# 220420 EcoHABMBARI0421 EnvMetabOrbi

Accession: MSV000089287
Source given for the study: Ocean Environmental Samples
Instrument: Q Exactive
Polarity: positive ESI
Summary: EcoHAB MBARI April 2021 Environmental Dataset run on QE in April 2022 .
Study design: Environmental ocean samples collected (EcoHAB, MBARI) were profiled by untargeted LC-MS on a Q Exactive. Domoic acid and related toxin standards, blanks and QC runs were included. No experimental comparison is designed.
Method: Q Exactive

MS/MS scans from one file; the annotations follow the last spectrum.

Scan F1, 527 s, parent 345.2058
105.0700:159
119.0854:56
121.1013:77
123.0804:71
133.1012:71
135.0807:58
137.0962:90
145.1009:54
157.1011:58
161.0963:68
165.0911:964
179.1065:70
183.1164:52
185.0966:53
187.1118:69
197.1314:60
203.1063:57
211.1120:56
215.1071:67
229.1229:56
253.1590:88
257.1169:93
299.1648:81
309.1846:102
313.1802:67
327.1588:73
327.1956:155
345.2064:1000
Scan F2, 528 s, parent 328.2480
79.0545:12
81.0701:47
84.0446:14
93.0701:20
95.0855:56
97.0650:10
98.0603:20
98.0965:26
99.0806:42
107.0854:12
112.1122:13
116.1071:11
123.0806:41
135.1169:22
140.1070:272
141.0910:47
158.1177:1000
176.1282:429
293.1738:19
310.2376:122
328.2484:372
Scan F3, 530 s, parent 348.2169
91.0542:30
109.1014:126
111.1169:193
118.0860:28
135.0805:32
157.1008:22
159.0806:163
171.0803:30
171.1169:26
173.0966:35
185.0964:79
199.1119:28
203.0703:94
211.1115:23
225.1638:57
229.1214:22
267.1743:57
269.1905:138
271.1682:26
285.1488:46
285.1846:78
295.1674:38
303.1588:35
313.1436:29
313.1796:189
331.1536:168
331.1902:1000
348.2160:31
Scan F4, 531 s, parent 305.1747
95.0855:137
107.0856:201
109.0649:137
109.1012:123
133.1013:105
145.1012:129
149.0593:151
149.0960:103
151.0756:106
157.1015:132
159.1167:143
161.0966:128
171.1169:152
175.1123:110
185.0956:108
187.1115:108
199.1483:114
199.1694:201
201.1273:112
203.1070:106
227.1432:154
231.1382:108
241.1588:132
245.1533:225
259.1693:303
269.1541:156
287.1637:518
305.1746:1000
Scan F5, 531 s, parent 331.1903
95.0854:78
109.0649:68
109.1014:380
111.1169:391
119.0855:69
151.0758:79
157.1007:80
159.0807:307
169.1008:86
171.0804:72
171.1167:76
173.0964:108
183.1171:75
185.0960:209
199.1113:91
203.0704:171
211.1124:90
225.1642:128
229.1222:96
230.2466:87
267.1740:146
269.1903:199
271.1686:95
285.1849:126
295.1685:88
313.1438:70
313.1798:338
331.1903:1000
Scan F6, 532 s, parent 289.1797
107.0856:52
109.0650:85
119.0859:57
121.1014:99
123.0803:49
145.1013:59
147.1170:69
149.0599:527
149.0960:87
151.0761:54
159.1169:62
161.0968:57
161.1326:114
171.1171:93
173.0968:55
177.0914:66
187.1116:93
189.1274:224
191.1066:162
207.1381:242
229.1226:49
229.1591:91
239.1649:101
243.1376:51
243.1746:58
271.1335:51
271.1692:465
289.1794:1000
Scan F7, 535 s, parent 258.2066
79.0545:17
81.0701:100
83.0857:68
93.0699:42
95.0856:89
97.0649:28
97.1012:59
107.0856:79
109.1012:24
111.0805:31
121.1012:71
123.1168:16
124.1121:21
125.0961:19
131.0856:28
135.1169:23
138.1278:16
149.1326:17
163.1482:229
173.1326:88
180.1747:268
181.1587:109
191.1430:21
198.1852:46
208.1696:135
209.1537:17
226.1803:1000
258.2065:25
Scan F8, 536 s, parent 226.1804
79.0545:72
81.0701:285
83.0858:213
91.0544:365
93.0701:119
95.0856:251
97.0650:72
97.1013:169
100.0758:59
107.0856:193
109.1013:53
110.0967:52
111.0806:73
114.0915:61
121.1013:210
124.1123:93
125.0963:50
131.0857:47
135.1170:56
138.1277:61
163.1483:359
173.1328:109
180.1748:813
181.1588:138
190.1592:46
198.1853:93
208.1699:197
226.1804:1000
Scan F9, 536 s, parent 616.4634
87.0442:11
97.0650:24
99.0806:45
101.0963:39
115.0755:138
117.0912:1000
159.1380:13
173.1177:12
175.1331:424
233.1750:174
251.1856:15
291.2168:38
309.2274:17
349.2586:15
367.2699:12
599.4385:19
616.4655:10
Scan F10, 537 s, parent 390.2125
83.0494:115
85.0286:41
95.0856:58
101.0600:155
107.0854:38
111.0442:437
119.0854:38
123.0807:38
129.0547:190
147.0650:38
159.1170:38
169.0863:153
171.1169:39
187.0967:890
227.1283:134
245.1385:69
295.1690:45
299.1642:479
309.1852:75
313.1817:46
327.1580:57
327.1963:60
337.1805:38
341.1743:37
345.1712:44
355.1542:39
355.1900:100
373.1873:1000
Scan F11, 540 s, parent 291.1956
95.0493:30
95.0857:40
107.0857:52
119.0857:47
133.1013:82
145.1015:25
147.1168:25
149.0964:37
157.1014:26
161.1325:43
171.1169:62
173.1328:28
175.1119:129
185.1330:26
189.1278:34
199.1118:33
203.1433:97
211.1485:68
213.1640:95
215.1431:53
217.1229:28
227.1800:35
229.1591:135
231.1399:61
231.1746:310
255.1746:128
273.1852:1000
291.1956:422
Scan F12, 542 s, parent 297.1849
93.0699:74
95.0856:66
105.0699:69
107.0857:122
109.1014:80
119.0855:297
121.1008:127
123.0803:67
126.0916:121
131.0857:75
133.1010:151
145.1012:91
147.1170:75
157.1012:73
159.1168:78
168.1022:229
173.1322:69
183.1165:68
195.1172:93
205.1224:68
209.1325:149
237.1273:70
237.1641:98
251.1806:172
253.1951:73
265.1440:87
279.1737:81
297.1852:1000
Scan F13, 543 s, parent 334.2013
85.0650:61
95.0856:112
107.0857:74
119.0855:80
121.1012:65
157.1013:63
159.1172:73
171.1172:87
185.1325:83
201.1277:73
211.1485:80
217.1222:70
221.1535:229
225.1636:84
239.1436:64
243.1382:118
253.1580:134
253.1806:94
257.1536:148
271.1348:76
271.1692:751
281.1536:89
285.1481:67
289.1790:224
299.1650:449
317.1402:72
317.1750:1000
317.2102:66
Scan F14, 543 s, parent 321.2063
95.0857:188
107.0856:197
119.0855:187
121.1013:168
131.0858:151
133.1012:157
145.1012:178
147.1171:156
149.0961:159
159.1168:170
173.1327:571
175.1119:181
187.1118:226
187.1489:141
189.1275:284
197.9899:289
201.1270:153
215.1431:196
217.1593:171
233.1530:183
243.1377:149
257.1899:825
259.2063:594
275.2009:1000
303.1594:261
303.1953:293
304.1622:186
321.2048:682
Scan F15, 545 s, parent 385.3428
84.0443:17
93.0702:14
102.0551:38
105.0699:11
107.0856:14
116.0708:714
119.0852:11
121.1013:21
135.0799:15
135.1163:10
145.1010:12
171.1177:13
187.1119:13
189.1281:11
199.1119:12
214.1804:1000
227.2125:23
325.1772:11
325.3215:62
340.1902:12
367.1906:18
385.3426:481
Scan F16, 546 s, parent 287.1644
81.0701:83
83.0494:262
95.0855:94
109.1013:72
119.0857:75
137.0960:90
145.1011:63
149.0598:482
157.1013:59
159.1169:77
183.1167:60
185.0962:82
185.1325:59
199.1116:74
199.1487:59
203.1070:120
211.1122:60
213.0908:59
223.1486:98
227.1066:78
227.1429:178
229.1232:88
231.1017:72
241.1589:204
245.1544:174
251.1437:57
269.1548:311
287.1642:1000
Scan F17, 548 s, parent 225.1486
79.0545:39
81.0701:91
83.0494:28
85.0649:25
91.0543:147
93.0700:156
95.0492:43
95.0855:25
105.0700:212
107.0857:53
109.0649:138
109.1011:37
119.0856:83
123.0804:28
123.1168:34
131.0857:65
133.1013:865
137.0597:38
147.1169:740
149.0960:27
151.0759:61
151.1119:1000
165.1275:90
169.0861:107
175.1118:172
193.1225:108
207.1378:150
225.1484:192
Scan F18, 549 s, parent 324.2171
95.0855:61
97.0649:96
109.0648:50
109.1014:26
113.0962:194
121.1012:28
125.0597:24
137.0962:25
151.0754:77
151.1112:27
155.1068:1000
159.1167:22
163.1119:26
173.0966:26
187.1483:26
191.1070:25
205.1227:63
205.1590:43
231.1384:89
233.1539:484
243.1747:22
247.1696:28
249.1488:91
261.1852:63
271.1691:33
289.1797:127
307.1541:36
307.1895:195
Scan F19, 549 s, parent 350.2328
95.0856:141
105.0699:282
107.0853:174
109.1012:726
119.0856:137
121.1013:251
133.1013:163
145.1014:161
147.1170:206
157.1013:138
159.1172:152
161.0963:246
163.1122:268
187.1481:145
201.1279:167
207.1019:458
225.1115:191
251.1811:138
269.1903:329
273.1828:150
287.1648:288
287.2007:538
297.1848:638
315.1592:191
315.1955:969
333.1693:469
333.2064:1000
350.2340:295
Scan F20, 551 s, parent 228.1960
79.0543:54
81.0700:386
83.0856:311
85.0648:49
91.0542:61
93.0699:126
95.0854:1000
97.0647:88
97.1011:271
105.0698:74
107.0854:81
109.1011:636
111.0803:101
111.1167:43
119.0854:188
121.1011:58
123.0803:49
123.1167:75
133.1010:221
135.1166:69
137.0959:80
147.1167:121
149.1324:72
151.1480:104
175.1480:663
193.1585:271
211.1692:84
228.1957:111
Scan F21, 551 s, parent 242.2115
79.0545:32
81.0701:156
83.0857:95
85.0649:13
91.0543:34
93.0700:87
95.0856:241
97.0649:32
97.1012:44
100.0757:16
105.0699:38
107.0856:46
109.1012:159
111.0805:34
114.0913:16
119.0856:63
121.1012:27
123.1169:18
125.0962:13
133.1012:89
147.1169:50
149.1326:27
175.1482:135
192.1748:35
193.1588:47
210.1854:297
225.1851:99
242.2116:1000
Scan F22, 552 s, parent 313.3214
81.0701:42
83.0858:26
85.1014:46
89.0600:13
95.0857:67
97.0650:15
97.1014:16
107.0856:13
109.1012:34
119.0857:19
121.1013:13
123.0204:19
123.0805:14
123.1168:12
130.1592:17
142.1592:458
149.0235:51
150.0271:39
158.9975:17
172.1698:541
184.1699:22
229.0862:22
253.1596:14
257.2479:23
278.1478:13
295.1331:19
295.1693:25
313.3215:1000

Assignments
F1 (345.2058): Composition C21H29O4+; not identified further.
Assigned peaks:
- 105.0700 = C8H9+
- 119.0854 = C9H11+
- 121.1013 = C9H13+
- 123.0804 = C8H11O+
- 133.1012 = C10H13+
- 135.0807 = C9H11O+
- 137.0962 = C9H13O+
- 145.1009 = C11H13+
- 157.1011 = C12H13+
- 161.0963 = C11H13O+
- 165.0911 = C10H13O2+
- 179.1065 = C11H15O2+
- 183.1164 = C14H15+
- 185.0966 = C13H13O+
- 187.1118 = C13H15O+
- 203.1063 = C13H15O2+
- 211.1120 = C15H15O+
- 215.1071 = C14H15O2+
- 229.1229 = C15H17O2+
- 253.1590 = C18H21O+
- 257.1169 = C16H17O3+
- 299.1648 = C19H23O3+
- 309.1846 = C21H25O2+
- 313.1802 = C20H25O3+
- 327.1956 = C21H27O3+
- 345.2064 = C21H29O4+ precursor
F2 (328.2480): Level 3: C18H33NO4 | [M+H]+ | CC(C)CC1NC(=O)CCCCCCCC(C)OC(=O)CC1O or isomer.
Assigned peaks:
- 107.0854 = C8H11+
- 112.1122 = C7H14N+
- 116.1071 = C6H14NO+
- 123.0806 = C8H11O+
- 135.1169 = C10H15+
- 140.1070 = C8H14NO+
- 158.1177 = C8H16NO2+
- 176.1282 = C8H18NO3+
- 310.2376 = C18H32NO3+
- 328.2484 = C18H34NO4+ precursor
F3 (348.2169): C20H30NO4+; most likely C20H26O4 as [M+NH4]+. No structure assigned.
Assigned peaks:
- 109.1014 = C8H13+
- 111.1169 = C8H15+
- 159.0806 = C11H11O+
- 185.0964 = C13H13O+
- 203.0703 = C12H11O3+
- 225.1638 = C17H21+
- 267.1743 = C19H23O+
- 269.1905 = C19H25O+
- 285.1488 = C18H21O3+
- 285.1846 = C19H25O2+
- 313.1796 = C20H25O3+
- 331.1902 = C20H27O4+
- 348.2160 = C20H30NO4+ precursor
F4 (305.1747): Composition C18H25O4+; not identified further.
Assigned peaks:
- 95.0855 = C7H11+
- 107.0856 = C8H11+
- 109.0649 = C7H9O+
- 109.1012 = C8H13+
- 133.1013 = C10H13+
- 145.1012 = C11H13+
- 149.0593 = C9H9O2+
- 149.0960 = C10H13O+
- 151.0756 = C9H11O2+
- 157.1015 = C12H13+
- 159.1167 = C12H15+
- 161.0966 = C11H13O+
- 171.1169 = C13H15+
- 175.1123 = C12H15O+
- 185.0956 = C13H13O+
- 187.1115 = C13H15O+
- 199.1483 = C15H19+
- 201.1273 = C14H17O+
- 203.1070 = C13H15O2+
- 227.1432 = C16H19O+
- 231.1382 = C15H19O2+
- 241.1588 = C17H21O+
- 245.1533 = C16H21O2+
- 259.1693 = C17H23O2+
- 269.1541 = C18H21O2+
- 287.1637 = C18H23O3+
- 305.1746 = C18H25O4+ precursor
F5 (331.1903): Composition C20H27O4+; not identified further.
Assigned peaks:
- 95.0854 = C7H11+
- 109.0649 = C7H9O+
- 109.1014 = C8H13+
- 111.1169 = C8H15+
- 119.0855 = C9H11+
- 151.0758 = C9H11O2+
- 157.1007 = C12H13+
- 159.0807 = C11H11O+
- 169.1008 = C13H13+
- 171.0804 = C12H11O+
- 171.1167 = C13H15+
- 173.0964 = C12H13O+
- 183.1171 = C14H15+
- 185.0960 = C13H13O+
- 199.1113 = C14H15O+
- 203.0704 = C12H11O3+
- 211.1124 = C15H15O+
- 225.1642 = C17H21+
- 229.1222 = C15H17O2+
- 267.1740 = C19H23O+
- 269.1903 = C19H25O+
- 271.1686 = C18H23O2+
- 285.1849 = C19H25O2+
- 295.1685 = C20H23O2+
- 313.1798 = C20H25O3+
- 331.1903 = C20H27O4+ precursor
F6 (289.1797): Composition C18H25O3+; not identified further.
Assigned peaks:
- 107.0856 = C8H11+
- 109.0650 = C7H9O+
- 119.0859 = C9H11+
- 121.1014 = C9H13+
- 123.0803 = C8H11O+
- 145.1013 = C11H13+
- 147.1170 = C11H15+
- 149.0599 = C9H9O2+
- 149.0960 = C10H13O+
- 151.0761 = C9H11O2+
- 159.1169 = C12H15+
- 161.0968 = C11H13O+
- 161.1326 = C12H17+
- 171.1171 = C13H15+
- 173.0968 = C12H13O+
- 177.0914 = C11H13O2+
- 187.1116 = C13H15O+
- 189.1274 = C13H17O+
- 191.1066 = C12H15O2+
- 207.1381 = C13H19O2+
- 229.1226 = C15H17O2+
- 229.1591 = C16H21O+
- 239.1649 = C14H23O3+
- 243.1376 = C16H19O2+
- 243.1746 = C17H23O+
- 271.1692 = C18H23O2+
- 289.1794 = C18H25O3+ precursor
F7 (258.2066): Composition C14H28NO3+; not identified further. Likely class: Fatty Acyls.
Assigned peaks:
- 81.0701 = C6H9+
- 83.0857 = C6H11+
- 93.0699 = C7H9+
- 95.0856 = C7H11+
- 97.1012 = C7H13+
- 107.0856 = C8H11+
- 121.1012 = C9H13+
- 163.1482 = C12H19+
- 173.1326 = C13H17+
- 180.1747 = C12H22N+
- 181.1587 = C12H21O+
- 198.1852 = C12H24NO+
- 208.1696 = C13H22NO+
- 226.1803 = C13H24NO2+
- 258.2065 = C14H28NO3+ precursor
F8 (226.1804): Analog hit: Brassylic acid | O=C(O)CCCCCCCCCCCC(=O)O | [M+H-H2O]+ | delta -0.9840 | +HN -O. That gives C13H24NO2+. Reads as O replaced by NH (such as acid to amide). The link is tentative. Possibly an in-source product of F7.
Assigned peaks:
- 79.0545 = C6H7+
- 81.0701 = C6H9+
- 83.0858 = C6H11+
- 91.0544 = C7H7+
- 93.0701 = C7H9+
- 95.0856 = C7H11+
- 97.0650 = C6H9O+
- 97.1013 = C7H13+
- 100.0758 = C5H10NO+
- 107.0856 = C8H11+
- 109.1013 = C8H13+
- 110.0967 = C7H12N+
- 111.0806 = C7H11O+
- 114.0915 = C6H12NO+
- 121.1013 = C9H13+
- 124.1123 = C8H14N+
- 125.0963 = C8H13O+
- 131.0857 = C10H11+
- 135.1170 = C10H15+
- 138.1277 = C9H16N+
- 163.1483 = C12H19+
- 173.1328 = C13H17+
- 180.1748 = C12H22N+
- 181.1588 = C12H21O+
- 190.1592 = C13H20N+
- 208.1699 = C13H22NO+
- 226.1804 = C13H24NO2+ precursor
F9 (616.4634): PPG (10), CC(O)COC(C)COC(C)COC(C)COC(C)COC(C)COC(C)COC(C)COC(C)COC(C)CO or a close isomer (C30H62O11, [M+NH4]+).
Structure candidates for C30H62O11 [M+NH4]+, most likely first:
- PPG (10), CC(O)COC(C)COC(C)COC(C)COC(C)COC(C)COC(C)COC(C)COC(C)COC(C)CO: 48%
- CC(O)COC(C)COC(C)COC(C)COC(C)COCC(C)OCC(C)OCC(C)OCC(C)OCC(C)O: 10%
- none of these: 42%
Assigned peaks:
- 99.0806 = C6H11O+
- 115.0755 = C6H11O2+
- 117.0912 = C6H13O2+
- 175.1331 = C9H19O3+
- 233.1750 = C12H25O4+
- 616.4655 = C30H66NO11+ precursor
F10 (390.2125): Composition C18H32NO8+; not identified further.
Assigned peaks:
- 83.0494 = C5H7O+
- 85.0286 = C4H5O2+
- 95.0856 = C7H11+
- 101.0600 = C5H9O2+
- 111.0442 = C6H7O2+
- 129.0547 = C6H9O3+
- 169.0863 = C9H13O3+
- 187.0967 = C9H15O4+
- 227.1283 = C12H19O4+
- 245.1385 = C12H21O5+
- 373.1873 = C18H29O8+
F11 (291.1956): C18H27O3+; most likely C18H26O3 as [M+H]+. No structure assigned.
Assigned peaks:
- 107.0857 = C8H11+
- 119.0857 = C9H11+
- 133.1013 = C10H13+
- 161.1325 = C12H17+
- 171.1169 = C13H15+
- 175.1119 = C12H15O+
- 203.1433 = C14H19O+
- 211.1485 = C16H19+
- 213.1640 = C16H21+
- 215.1431 = C15H19O+
- 229.1591 = C16H21O+
- 231.1746 = C16H23O+
- 255.1746 = C18H23O+
- 273.1852 = C18H25O2+
- 291.1956 = C18H27O3+ precursor
F12 (297.1849): Composition C20H25O2+; not identified further.
Assigned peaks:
- 93.0699 = C7H9+
- 95.0856 = C7H11+
- 105.0699 = C8H9+
- 107.0857 = C8H11+
- 109.1014 = C8H13+
- 119.0855 = C9H11+
- 121.1008 = C9H13+
- 123.0803 = C8H11O+
- 131.0857 = C10H11+
- 133.1010 = C10H13+
- 145.1012 = C11H13+
- 147.1170 = C11H15+
- 157.1012 = C12H13+
- 159.1168 = C12H15+
- 173.1322 = C13H17+
- 183.1165 = C14H15+
- 195.1172 = C15H15+
- 205.1224 = C13H17O2+
- 209.1325 = C16H17+
- 237.1273 = C17H17O+
- 237.1641 = C18H21+
- 251.1806 = C19H23+
- 253.1951 = C19H25+
- 279.1737 = C20H23O+
- 297.1852 = C20H25O2+ precursor
F13 (334.2013): C19H28NO4+; most likely C19H24O4 as [M+NH4]+. No structure assigned.
Assigned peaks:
- 85.0650 = C5H9O+
- 95.0856 = C7H11+
- 107.0857 = C8H11+
- 119.0855 = C9H11+
- 121.1012 = C9H13+
- 157.1013 = C12H13+
- 159.1172 = C12H15+
- 171.1172 = C13H15+
- 185.1325 = C14H17+
- 201.1277 = C14H17O+
- 211.1485 = C16H19+
- 217.1222 = C14H17O2+
- 221.1535 = C14H21O2+
- 225.1636 = C17H21+
- 239.1436 = C17H19O+
- 243.1382 = C16H19O2+
- 253.1580 = C18H21O+
- 253.1806 = C15H25O3+
- 257.1536 = C17H21O2+
- 271.1692 = C18H23O2+
- 281.1536 = C19H21O2+
- 285.1481 = C18H21O3+
- 289.1790 = C18H25O3+
- 299.1650 = C19H23O3+
- 317.1750 = C19H25O4+
F14 (321.2063): C19H29O4+; most likely C19H28O4 as [M+H]+. No structure assigned.
Assigned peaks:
- 95.0857 = C7H11+
- 107.0856 = C8H11+
- 119.0855 = C9H11+
- 121.1013 = C9H13+
- 131.0858 = C10H11+
- 133.1012 = C10H13+
- 145.1012 = C11H13+
- 147.1171 = C11H15+
- 149.0961 = C10H13O+
- 159.1168 = C12H15+
- 173.1327 = C13H17+
- 175.1119 = C12H15O+
- 187.1118 = C13H15O+
- 187.1489 = C14H19+
- 189.1275 = C13H17O+
- 201.1270 = C14H17O+
- 215.1431 = C15H19O+
- 217.1593 = C15H21O+
- 233.1530 = C15H21O2+
- 243.1377 = C16H19O2+
- 257.1899 = C18H25O+
- 259.2063 = C18H27O+
- 275.2009 = C18H27O2+
- 303.1953 = C19H27O3+
- 321.2048 = C19H29O4+ precursor
F15 (385.3428): C22H45N2O3+; most likely C22H44N2O3 as [M+H]+. No structure assigned. Likely class: Organonitrogen compounds.
Assigned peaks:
- 116.0708 = C5H10NO2+
- 214.1804 = C12H24NO2+
- 325.3215 = C20H41N2O+
- 385.3426 = C22H45N2O3+ precursor
F16 (287.1644): Composition C18H23O3+; not identified further.
Assigned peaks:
- 81.0701 = C6H9+
- 83.0494 = C5H7O+
- 95.0855 = C7H11+
- 109.1013 = C8H13+
- 119.0857 = C9H11+
- 137.0960 = C9H13O+
- 145.1011 = C11H13+
- 149.0598 = C9H9O2+
- 157.1013 = C12H13+
- 159.1169 = C12H15+
- 183.1167 = C14H15+
- 185.0962 = C13H13O+
- 185.1325 = C14H17+
- 199.1116 = C14H15O+
- 199.1487 = C15H19+
- 203.1070 = C13H15O2+
- 211.1122 = C15H15O+
- 213.0908 = C14H13O2+
- 223.1486 = C17H19+
- 227.1066 = C15H15O2+
- 227.1429 = C16H19O+
- 229.1232 = C15H17O2+
- 231.1017 = C14H15O3+
- 241.1589 = C17H21O+
- 245.1544 = C16H21O2+
- 251.1437 = C18H19O+
- 269.1548 = C18H21O2+
- 287.1642 = C18H23O3+ precursor
F17 (225.1486): C13H21O3+; most likely C13H20O3 as [M+H]+. No structure assigned.
Structure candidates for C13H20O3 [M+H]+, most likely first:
- Methyl jasmonate, CCC=CCC1C(=O)CCC1CC(=O)OC: 22%
- none of these: 78%
Assigned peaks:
- 81.0701 = C6H9+
- 91.0543 = C7H7+
- 93.0700 = C7H9+
- 95.0492 = C6H7O+
- 105.0700 = C8H9+
- 107.0857 = C8H11+
- 109.0649 = C7H9O+
- 119.0856 = C9H11+
- 131.0857 = C10H11+
- 133.1013 = C10H13+
- 147.1169 = C11H15+
- 151.0759 = C9H11O2+
- 151.1119 = C10H15O+
- 165.1275 = C11H17O+
- 169.0861 = C9H13O3+
- 175.1118 = C12H15O+
- 193.1225 = C12H17O2+
- 207.1378 = C13H19O2+
- 225.1484 = C13H21O3+ precursor
F18 (324.2171): C18H30NO4+; most likely C18H26O4 as [M+NH4]+. No structure assigned.
Assigned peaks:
- 95.0855 = C7H11+
- 97.0649 = C6H9O+
- 109.0648 = C7H9O+
- 113.0962 = C7H13O+
- 151.0754 = C9H11O2+
- 155.1068 = C9H15O2+
- 205.1227 = C13H17O2+
- 205.1590 = C14H21O+
- 231.1384 = C15H19O2+
- 233.1539 = C15H21O2+
- 249.1488 = C15H21O3+
- 261.1852 = C17H25O2+
- 289.1797 = C18H25O3+
- 307.1895 = C18H27O4+
F19 (350.2328): C20H32NO4+; most likely C20H28O4 as [M+NH4]+. No structure assigned.
Assigned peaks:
- 95.0856 = C7H11+
- 105.0699 = C8H9+
- 107.0853 = C8H11+
- 109.1012 = C8H13+
- 119.0856 = C9H11+
- 121.1013 = C9H13+
- 133.1013 = C10H13+
- 145.1014 = C11H13+
- 147.1170 = C11H15+
- 157.1013 = C12H13+
- 159.1172 = C12H15+
- 161.0963 = C11H13O+
- 163.1122 = C11H15O+
- 187.1481 = C14H19+
- 201.1279 = C14H17O+
- 207.1019 = C12H15O3+
- 225.1115 = C12H17O4+
- 269.1903 = C19H25O+
- 287.1648 = C18H23O3+
- 287.2007 = C19H27O2+
- 297.1848 = C20H25O2+
- 315.1955 = C20H27O3+
- 333.2064 = C20H29O4+
- 350.2340 = C20H32NO4+ precursor
F20 (228.1960): Composition C13H26NO2+; not identified further. Likely class: Fatty Acyls.
Assigned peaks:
- 79.0543 = C6H7+
- 81.0700 = C6H9+
- 83.0856 = C6H11+
- 85.0648 = C5H9O+
- 91.0542 = C7H7+
- 93.0699 = C7H9+
- 95.0854 = C7H11+
- 97.0647 = C6H9O+
- 97.1011 = C7H13+
- 105.0698 = C8H9+
- 107.0854 = C8H11+
- 109.1011 = C8H13+
- 111.0803 = C7H11O+
- 111.1167 = C8H15+
- 119.0854 = C9H11+
- 121.1011 = C9H13+
- 123.0803 = C8H11O+
- 123.1167 = C9H15+
- 133.1010 = C10H13+
- 135.1166 = C10H15+
- 147.1167 = C11H15+
- 149.1324 = C11H17+
- 151.1480 = C11H19+
- 175.1480 = C13H19+
- 193.1585 = C13H21O+
- 211.1692 = C13H23O2+
- 228.1957 = C13H26NO2+ precursor
F21 (242.2115): Composition C14H28NO2+; not identified further.
Assigned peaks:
- 79.0545 = C6H7+
- 81.0701 = C6H9+
- 83.0857 = C6H11+
- 85.0649 = C5H9O+
- 91.0543 = C7H7+
- 93.0700 = C7H9+
- 95.0856 = C7H11+
- 97.0649 = C6H9O+
- 97.1012 = C7H13+
- 100.0757 = C5H10NO+
- 105.0699 = C8H9+
- 107.0856 = C8H11+
- 109.1012 = C8H13+
- 111.0805 = C7H11O+
- 114.0913 = C6H12NO+
- 119.0856 = C9H11+
- 121.1012 = C9H13+
- 123.1169 = C9H15+
- 125.0962 = C8H13O+
- 133.1012 = C10H13+
- 147.1169 = C11H15+
- 149.1326 = C11H17+
- 175.1482 = C13H19+
- 192.1748 = C13H22N+
- 193.1588 = C13H21O+
- 210.1854 = C13H24NO+
- 225.1851 = C14H25O2+
- 242.2116 = C14H28NO2+ precursor
F22 (313.3214): C19H41N2O+; most likely C19H40N2O as [M+H]+. No structure assigned. Likely class: Carboxylic acids and derivatives.
Assigned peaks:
- 81.0701 = C6H9+
- 83.0858 = C6H11+
- 85.1014 = C6H13+
- 95.0857 = C7H11+
- 109.1012 = C8H13+
- 142.1592 = C9H20N+
- 172.1698 = C10H22NO+
- 184.1699 = C11H22NO+
- 313.3215 = C19H41N2O+ precursor
